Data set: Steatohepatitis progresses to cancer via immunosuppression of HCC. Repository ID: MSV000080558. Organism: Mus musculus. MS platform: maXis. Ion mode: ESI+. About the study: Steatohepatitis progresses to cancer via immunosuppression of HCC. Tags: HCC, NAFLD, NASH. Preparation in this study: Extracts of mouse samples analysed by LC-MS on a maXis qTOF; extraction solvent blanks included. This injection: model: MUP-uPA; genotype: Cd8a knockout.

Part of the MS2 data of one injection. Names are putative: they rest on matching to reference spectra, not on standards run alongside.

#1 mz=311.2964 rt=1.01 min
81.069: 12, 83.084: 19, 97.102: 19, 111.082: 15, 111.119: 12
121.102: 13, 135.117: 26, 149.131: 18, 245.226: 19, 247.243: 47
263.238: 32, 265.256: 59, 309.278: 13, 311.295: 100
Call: Lipid FA 18:1 ethyl ester (C20H38O2, [M+H]+); chains and positions are not fixed. Confidence 0.91.
Annotated peaks: 81.069 C6H9+ | 97.102 C7H13+ | 111.082 C7H11O+ | 121.102 C9H13+ | 135.117 C10H15+ | 245.226 C18H29+ | 247.243 C18H31+ | 263.238 C18H31O+ | 265.256 C18H33O+ | 311.295 precursor

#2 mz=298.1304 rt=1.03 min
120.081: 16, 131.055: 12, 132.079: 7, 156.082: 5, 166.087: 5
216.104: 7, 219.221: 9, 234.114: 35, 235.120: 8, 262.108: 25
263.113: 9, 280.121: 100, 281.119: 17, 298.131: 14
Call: Ion C14H20NO6+, likely [M+H]+ of C14H19NO6; structure open. Class: Carboxylic acids and derivatives. Confidence 0.91.
Annotated peaks: 120.081 C8H10N+ | 156.082 C11H10N+ | 166.087 C9H12NO2+ | 216.104 C13H14NO2+ | 234.114 C13H16NO3+ | 262.108 C14H16NO4+ | 280.121 C14H18NO5+ | 298.131 precursor
Possible structures for C14H19NO6 [M+H]+ (probability): O=C(O)C(Cc1ccccc1)NCC1(O)OCC(O)C1O: 0.24 | O=C(O)C(Cc1ccccc1)NCC(=O)C(O)C(O)CO: 0.19 | something else: 0.57

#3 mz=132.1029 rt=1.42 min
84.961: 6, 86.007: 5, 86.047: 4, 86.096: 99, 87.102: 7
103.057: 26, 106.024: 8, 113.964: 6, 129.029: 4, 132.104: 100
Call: Composition C6H14NO2+; not identified further. Class: Carboxylic acids and derivatives. May be an in-source fragment. Confidence 1.00.
Annotated peaks: 86.096 C5H12N+ | 132.104 precursor

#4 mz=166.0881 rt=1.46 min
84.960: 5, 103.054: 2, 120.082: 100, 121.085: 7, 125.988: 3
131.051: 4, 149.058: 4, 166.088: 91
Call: C9H11NO2, seen as [M+H]+; assigned to Phenylalanine, NC(Cc1ccccc1)C(=O)O. Class: Carboxylic acids and derivatives. Confidence 0.93.
Annotated peaks: 120.082 C8H10N+ phenylalanine immonium | 131.051 C9H7O+ | 166.088 precursor
Possible structures for C9H11NO2 [M+H]+ (probability): Phenylalanine, NC(Cc1ccccc1)C(=O)O: 0.93 | something else: 0.07

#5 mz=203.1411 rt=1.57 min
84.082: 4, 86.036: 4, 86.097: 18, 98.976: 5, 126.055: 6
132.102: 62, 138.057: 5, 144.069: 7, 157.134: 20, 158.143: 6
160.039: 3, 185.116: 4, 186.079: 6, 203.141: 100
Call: Ion C9H19N2O3+, likely [M+H]+ of C9H18N2O3; structure open. Class: Carboxylic acids and derivatives. Confidence 0.98.
Annotated peaks: 84.082 C5H10N+ | 86.097 C5H12N+ | 126.055 C6H8NO2+ | 132.102 C6H14NO2+ | 157.134 C8H17N2O+ | 203.141 precursor
Possible structures for C9H18N2O3 [M+H]+ (probability): Ala-Leu, CC(C)CC(NC(=O)C(C)N)C(=O)O: 0.18 | Ala-Ile, CCC(C)C(NC(=O)C(C)N)C(=O)O: 0.18 | H-Beta-Ala-Leu-OH, CC(C)CC(NC(=O)CCN)C(=O)O: 0.04 | something else: 0.60

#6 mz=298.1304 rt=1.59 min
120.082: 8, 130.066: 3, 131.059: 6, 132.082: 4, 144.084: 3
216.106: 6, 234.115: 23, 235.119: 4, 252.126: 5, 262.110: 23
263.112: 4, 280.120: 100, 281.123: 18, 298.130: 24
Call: Ion C14H20NO6+, likely [M+H]+ of C14H19NO6; structure open. Class: Carboxylic acids and derivatives. Confidence 0.95.
Annotated peaks: 120.082 C8H10N+ | 132.082 C9H10N+ | 234.115 C13H16NO3+ | 252.126 C13H18NO4+ | 262.110 C14H16NO4+ | 280.120 C14H18NO5+
Possible structures for C14H19NO6 [M+H]+ (probability): O=C(O)C(Cc1ccccc1)NCC1(O)OCC(O)C1O: 0.24 | O=C(O)C(Cc1ccccc1)NCC(=O)C(O)C(O)CO: 0.19 | something else: 0.57

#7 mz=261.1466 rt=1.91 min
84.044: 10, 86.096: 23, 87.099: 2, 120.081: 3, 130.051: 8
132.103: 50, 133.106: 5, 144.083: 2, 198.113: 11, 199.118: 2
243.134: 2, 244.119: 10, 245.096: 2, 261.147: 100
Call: gamma-Glutamylleucine, C11H20N2O5, [M+H]+, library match (level 2). SMILES CC(C)CC(N=C(O)CCC(N)C(=O)O)C(=O)O Stereochemistry is not determined. Compound class: Organic acids and derivatives > Carboxylic acids and derivatives.
Annotated peaks: 84.044 C4H6NO+ | 86.096 C5H12N+ | 130.051 C5H8NO3+ | 132.103 C6H14NO2+ | 198.113 C10H16NO3+ | 243.134 C11H19N2O4+ | 244.119 C11H18NO5+ | 261.147 precursor

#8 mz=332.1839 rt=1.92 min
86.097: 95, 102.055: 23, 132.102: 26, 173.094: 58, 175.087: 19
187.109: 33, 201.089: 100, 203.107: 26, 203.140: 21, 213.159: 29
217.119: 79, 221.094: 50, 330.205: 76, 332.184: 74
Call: Ion C14H26N3O6+, likely [M+H]+ of C14H25N3O6; structure open. Confidence 0.96.
Annotated peaks: 86.097 C5H12N+ | 102.055 C4H8NO2+ | 132.102 C6H14NO2+ | 173.094 C7H13N2O3+ | 175.087 C10H11N2O+ | 187.109 C8H15N2O3+ | 201.089 C8H13N2O4+ | 203.140 C9H19N2O3+ | 213.159 C11H21N2O2+ | 217.119 C9H17N2O4+ | 221.094 C11H13N2O3+ | 332.184 precursor
Possible structures for C14H25N3O6 [M+H]+ (probability): Glu-Ala-Leu, CC(C)CC(NC(=O)C(C)NC(=O)C(N)CCC(=O)O)C(=O)O: 0.07 | Glu-Ala-Ile, CCC(C)C(NC(=O)C(C)NC(=O)C(N)CCC(=O)O)C(=O)O: 0.04 | something else: 0.89

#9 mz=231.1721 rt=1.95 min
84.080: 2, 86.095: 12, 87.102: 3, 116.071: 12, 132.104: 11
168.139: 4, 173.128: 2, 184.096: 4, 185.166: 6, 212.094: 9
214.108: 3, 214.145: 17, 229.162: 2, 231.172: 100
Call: Ion C11H23N2O3+, likely [M+H]+ of C11H22N2O3; structure open. Class: Carboxylic acids and derivatives. Confidence 0.94.
Annotated peaks: 84.080 C5H10N+ | 116.071 C5H10NO2+ | 132.104 C6H14NO2+ | 168.139 C10H18NO+ | 173.128 C8H17N2O2+ | 185.166 C10H21N2O+ | 214.145 C11H20NO3+ | 231.172 precursor
Possible structures for C11H22N2O3 [M+H]+ (probability): 2-(5-aminopentanoylamino)-4-methylpentanoic acid, CC(C)CC(NC(=O)CCCCN)C(=O)O: 0.20 | something else: 0.80

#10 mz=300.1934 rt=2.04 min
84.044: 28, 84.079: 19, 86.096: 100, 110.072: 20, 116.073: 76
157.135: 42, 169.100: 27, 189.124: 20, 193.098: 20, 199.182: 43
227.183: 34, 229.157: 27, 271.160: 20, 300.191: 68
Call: Ion C14H26N3O4+, likely [M+H]+ of C14H25N3O4; structure open. Confidence 0.94.
Annotated peaks: 84.044 C4H6NO+ | 86.096 C5H12N+ | 110.072 C5H8N3+ | 157.135 C8H17N2O+ | 189.124 C8H17N2O3+ | 199.182 C11H23N2O+ | 229.157 C11H21N2O3+ | 300.191 precursor

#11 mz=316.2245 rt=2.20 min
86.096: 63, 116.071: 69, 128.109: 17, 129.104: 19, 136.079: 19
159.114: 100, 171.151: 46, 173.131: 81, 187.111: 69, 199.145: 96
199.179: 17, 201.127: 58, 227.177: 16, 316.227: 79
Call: Ion C15H30N3O4+, likely [M+H]+ of C15H29N3O4; structure open. Confidence 0.91.
Annotated peaks: 86.096 C5H12N+ | 116.071 C5H10NO2+ | 128.109 C7H14NO+ | 129.104 C6H13N2O+ | 159.114 C7H15N2O2+ | 171.151 C9H19N2O+ | 173.131 C8H17N2O2+ | 199.145 C10H19N2O2+ | 227.177 C12H23N2O2+ | 316.227 precursor

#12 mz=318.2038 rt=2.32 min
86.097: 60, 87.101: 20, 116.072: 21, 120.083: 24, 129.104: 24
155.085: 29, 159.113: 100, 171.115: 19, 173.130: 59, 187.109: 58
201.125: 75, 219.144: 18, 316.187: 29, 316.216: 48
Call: Ion C14H28N3O5+, likely [M+H]+ of C14H27N3O5; structure open. Class: Carboxylic acids and derivatives. Confidence 0.92.
Annotated peaks: 86.097 C5H12N+ | 116.072 C5H10NO2+ | 129.104 C6H13N2O+ | 159.113 C7H15N2O2+ | 171.115 C8H15N2O2+ | 173.130 C8H17N2O2+ | 187.109 C8H15N2O3+ | 201.125 C9H17N2O3+

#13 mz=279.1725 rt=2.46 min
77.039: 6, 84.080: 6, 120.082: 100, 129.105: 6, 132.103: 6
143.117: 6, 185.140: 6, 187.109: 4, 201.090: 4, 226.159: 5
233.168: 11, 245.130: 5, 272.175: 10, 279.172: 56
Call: Ion C15H23N2O3+, likely [M+H]+ of C15H22N2O3; structure open. Class: Carboxylic acids and derivatives. Confidence 0.95.
Annotated peaks: 77.039 C6H5+ | 84.080 C5H10N+ | 120.082 C8H10N+ | 132.103 C6H14NO2+ | 187.109 C8H15N2O3+ | 201.090 C13H13O2+ | 233.168 C14H21N2O+ | 245.130 C14H17N2O2+ | 279.172 precursor

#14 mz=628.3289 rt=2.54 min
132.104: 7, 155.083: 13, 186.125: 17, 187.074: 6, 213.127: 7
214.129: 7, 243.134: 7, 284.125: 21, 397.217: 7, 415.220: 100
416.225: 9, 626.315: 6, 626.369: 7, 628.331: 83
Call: Ion C27H46N7O10+, likely [M+H]+ of C27H45N7O10; structure open. Confidence 0.93.
Annotated peaks: 132.104 C6H14NO2+ | 155.083 C7H11N2O2+ | 186.125 C8H16N3O2+ | 187.074 C8H7N6+ | 397.217 C16H33N2O9+ | 628.331 precursor
Possible structures for C27H45N7O10 [M+H]+ (probability): CCC(C)C(NC(=O)C(CCC(=O)O)NC(=O)CNC(=O)C1CCCN1C(=O)C(NC(=O)C(N)CC(N)=O)C(C)C)C(=O)O (in silico): 0.08 | CC(C)CC(NC(=O)C(CCC(=O)O)NC(=O)CNC(=O)C1CCCN1C(=O)C(NC(=O)C(N)CC(N)=O)C(C)C)C(=O)O (in silico): 0.03 | something else: 0.89

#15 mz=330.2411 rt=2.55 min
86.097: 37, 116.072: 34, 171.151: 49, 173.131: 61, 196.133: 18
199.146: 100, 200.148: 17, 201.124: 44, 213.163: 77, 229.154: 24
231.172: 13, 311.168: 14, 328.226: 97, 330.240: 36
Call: Ion C16H32N3O4+, likely [M+H]+ of C16H31N3O4; structure open. Confidence 0.98.
Annotated peaks: 86.097 C5H12N+ | 116.072 C5H10NO2+ | 171.151 C9H19N2O+ | 173.131 C8H17N2O2+ | 196.133 C11H18NO2+ | 199.146 C10H19N2O2+ | 201.124 C9H17N2O3+ | 229.154 C11H21N2O3+ | 231.172 C11H23N2O3+ | 330.240 precursor

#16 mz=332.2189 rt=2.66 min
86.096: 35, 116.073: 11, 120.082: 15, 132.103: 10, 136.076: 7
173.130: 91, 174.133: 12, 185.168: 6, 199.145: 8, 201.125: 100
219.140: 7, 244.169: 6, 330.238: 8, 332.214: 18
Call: Ion C15H30N3O5+, likely [M+H]+ of C15H29N3O5; structure open. Class: Carboxylic acids and derivatives. Confidence 0.96.
Annotated peaks: 86.096 C5H12N+ | 120.082 C8H10N+ | 132.103 C6H14NO2+ | 136.076 C8H10NO+ | 173.130 C8H17N2O2+ | 199.145 C10H19N2O2+ | 201.125 C9H17N2O3+ | 219.140 C14H19O2+
Possible structures for C15H29N3O5 [M+H]+ (probability): Ser-Leu-Leu, CC(C)CC(NC(=O)C(CC(C)C)NC(=O)C(N)CO)C(=O)O: 0.23 | Ser-Leu-Ile, CCC(C)C(NC(=O)C(CC(C)C)NC(=O)C(N)CO)C(=O)O: 0.09 | Ser-Ile-Leu, CCC(C)C(NC(=O)C(N)CO)C(=O)NC(CC(C)C)C(=O)O: 0.07 | Ser-Ile-Ile, CCC(C)C(NC(=O)C(NC(=O)C(N)CO)C(C)CC)C(=O)O: 0.05 | something else: 0.56

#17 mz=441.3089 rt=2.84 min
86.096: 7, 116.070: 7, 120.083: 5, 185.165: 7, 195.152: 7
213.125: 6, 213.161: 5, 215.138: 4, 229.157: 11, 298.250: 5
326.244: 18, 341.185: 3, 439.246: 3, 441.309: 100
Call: Ion C22H41N4O5+, likely [M+H]+ of C22H40N4O5; structure open. Confidence 0.91.
Annotated peaks: 86.096 C5H12N+ | 116.070 C5H10NO2+ | 185.165 C10H21N2O+ | 195.152 C11H19N2O+ | 213.125 C10H17N2O3+ | 213.161 C11H21N2O2+ | 229.157 C11H21N2O3+ | 298.250 C16H32N3O2+ | 326.244 C17H32N3O3+ | 341.185 C15H25N4O5+ | 441.309 precursor

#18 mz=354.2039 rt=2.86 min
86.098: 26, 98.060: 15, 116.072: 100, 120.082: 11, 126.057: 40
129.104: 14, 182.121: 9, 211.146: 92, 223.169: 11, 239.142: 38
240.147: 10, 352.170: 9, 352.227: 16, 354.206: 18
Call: Ion C17H28N3O5+, likely [M+H]+ of C17H27N3O5; structure open. Class: Carboxylic acids and derivatives. Confidence 0.92.
Annotated peaks: 86.098 C5H12N+ | 98.060 C5H8NO+ | 116.072 C5H10NO2+ | 120.082 C8H10N+ | 126.057 C6H8NO2+ | 129.104 C6H13N2O+ | 211.146 C11H19N2O2+ | 354.206 precursor
Possible structures for C17H27N3O5 [M+H]+ (probability): CCC(C)C(NC(=O)C1CCCN1C=O)C(=O)N1CCCC1C(=O)O (in silico): 0.12 | CC(C)CC(NC(=O)C1CCCN1C=O)C(=O)N1CCCC1C(=O)O (in silico): 0.06 | something else: 0.82

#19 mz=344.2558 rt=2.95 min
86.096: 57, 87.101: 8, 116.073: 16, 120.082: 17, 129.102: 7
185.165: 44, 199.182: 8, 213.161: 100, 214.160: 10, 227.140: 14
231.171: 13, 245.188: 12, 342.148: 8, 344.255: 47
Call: Ion C17H34N3O4+, likely [M+H]+ of C17H33N3O4; structure open. Class: Polypeptides. Confidence 0.94.
Annotated peaks: 86.096 C5H12N+ | 120.082 C8H10N+ | 129.102 C6H13N2O+ | 185.165 C10H21N2O+ | 199.182 C11H23N2O+ | 213.161 C11H21N2O2+ | 214.160 C15H20N+ | 227.140 C11H19N2O3+ | 231.171 C11H23N2O3+ | 245.188 C12H25N2O3+ | 344.255 precursor

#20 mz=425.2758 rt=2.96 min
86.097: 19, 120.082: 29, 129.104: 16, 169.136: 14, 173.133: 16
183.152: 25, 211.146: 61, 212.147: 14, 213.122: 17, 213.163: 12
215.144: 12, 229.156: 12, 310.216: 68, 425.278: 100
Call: Ion C21H37N4O5+, likely [M+H]+ of C21H36N4O5; structure open. Confidence 0.94.
Annotated peaks: 86.097 C5H12N+ | 120.082 C8H10N+ | 129.104 C6H13N2O+ | 173.133 C13H17+ | 211.146 C11H19N2O2+ | 213.122 C5H17N4O5+ | 213.163 C11H21N2O2+ | 215.144 C15H19O+ | 229.156 C11H21N2O3+ | 310.216 C16H28N3O3+ | 425.278 precursor
Possible structures for C21H36N4O5 [M+H]+ (probability): CC(C)CC(N)C(=O)N1CCCC1C(=O)NC(C(=O)N1CCCC1C(=O)O)C(C)C (in silico): 0.09 | CCC(C)C(N)C(=O)N1CCCC1C(=O)NC(C(=O)N1CCCC1C(=O)O)C(C)C (in silico): 0.03 | something else: 0.88
